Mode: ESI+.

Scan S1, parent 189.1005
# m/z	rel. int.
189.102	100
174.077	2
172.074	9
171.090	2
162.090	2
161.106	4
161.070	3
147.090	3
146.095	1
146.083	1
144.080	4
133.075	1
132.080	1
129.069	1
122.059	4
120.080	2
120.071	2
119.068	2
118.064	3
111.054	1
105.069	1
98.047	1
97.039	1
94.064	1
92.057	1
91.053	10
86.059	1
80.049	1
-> Fragments: 172.074 C11H10NO+, 91.053 C7H7+. Composition C11H13N2O+; not identified further. Estimated probability 0.99. Retention time: 163 s.

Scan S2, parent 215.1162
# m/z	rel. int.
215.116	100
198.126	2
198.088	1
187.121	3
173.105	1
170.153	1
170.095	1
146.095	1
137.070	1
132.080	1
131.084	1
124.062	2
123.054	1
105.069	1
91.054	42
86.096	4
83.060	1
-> Likely formula C13H14N2O ([M+H]+, ion C13H15N2O+). Estimated probability 0.74. Retention time: 159 s.

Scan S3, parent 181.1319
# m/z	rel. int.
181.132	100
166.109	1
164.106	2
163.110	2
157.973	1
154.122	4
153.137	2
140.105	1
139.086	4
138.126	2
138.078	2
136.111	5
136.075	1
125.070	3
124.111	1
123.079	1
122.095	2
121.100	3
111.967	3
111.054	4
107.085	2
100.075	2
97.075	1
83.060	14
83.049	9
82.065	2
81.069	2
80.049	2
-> Fragment formulas: 154.122 C9H16NO+, 136.111 C9H14N+, 83.060 C4H7N2+, 83.049 C5H7O+. Composition C10H17N2O+; not identified further. Estimated probability 0.98. Retention time: 162 s.

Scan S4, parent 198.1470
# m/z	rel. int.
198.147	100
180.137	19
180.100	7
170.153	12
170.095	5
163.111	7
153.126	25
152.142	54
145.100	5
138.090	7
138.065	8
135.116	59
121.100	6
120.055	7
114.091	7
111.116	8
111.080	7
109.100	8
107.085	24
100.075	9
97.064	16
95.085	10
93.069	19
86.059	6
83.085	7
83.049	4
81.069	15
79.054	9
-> Fragment formulas: 153.126 C10H17O+, 152.142 C10H18N+, 135.116 C10H15+, 107.085 C8H11+. Composition C11H20NO2+; not identified further. Estimated probability 0.99. Retention time: 165 s.

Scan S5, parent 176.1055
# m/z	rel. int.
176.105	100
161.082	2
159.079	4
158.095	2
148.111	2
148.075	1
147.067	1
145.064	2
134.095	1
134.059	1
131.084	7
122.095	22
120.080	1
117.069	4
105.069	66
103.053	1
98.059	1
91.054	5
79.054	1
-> Losses: CH3NO (formamide (or NH3 + CO)) to 131.084. C11H13NO, seen as [M+H]+. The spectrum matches C3 1 N-Acyl 2-phenylethylamine, C=CC(=O)NCCc1ccccc1 (MSI level 2). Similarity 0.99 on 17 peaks. Retention time: 166 s.

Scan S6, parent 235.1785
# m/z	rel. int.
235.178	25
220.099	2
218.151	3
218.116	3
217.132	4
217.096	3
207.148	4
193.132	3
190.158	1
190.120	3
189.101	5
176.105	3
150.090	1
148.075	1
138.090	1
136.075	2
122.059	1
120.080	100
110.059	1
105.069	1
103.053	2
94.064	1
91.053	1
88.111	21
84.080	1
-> Fragment formulas: 120.080 C8H10N+, 88.111 C5H14N+. Likely formula C14H22N2O ([M+H]+, ion C14H23N2O+). Estimated probability 0.98. Retention time: 160 s.

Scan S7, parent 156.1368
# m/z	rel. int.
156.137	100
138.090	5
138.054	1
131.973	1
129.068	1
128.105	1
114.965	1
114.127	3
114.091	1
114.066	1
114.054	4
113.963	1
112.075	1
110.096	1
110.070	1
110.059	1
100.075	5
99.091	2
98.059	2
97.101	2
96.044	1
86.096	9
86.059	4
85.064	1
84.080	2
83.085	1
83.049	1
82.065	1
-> Assigned ions: 100.075 C5H10NO+, 86.096 C5H12N+, 86.059 C4H8NO+. Composition C9H18NO+; not identified further. Estimated probability 0.99. Retention time: 164 s.

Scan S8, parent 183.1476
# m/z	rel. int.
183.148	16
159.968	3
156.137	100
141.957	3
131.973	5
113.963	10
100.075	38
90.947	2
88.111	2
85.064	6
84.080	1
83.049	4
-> Fragment formulas: 156.137 C9H18NO+, 100.075 C5H10NO+, 85.064 C5H9O+. Likely formula C10H18N2O ([M+H]+, ion C10H19N2O+). Estimated probability 0.95. Retention time: 162 s.

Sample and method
Organism: Homo sapiens
Acquired on: Q Exactive
Material: tooth powder
Clinical group: no disease reported
Extract: methanol-water (1:1)
Method: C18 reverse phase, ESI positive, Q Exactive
Dataset: phase2 1000 teeth
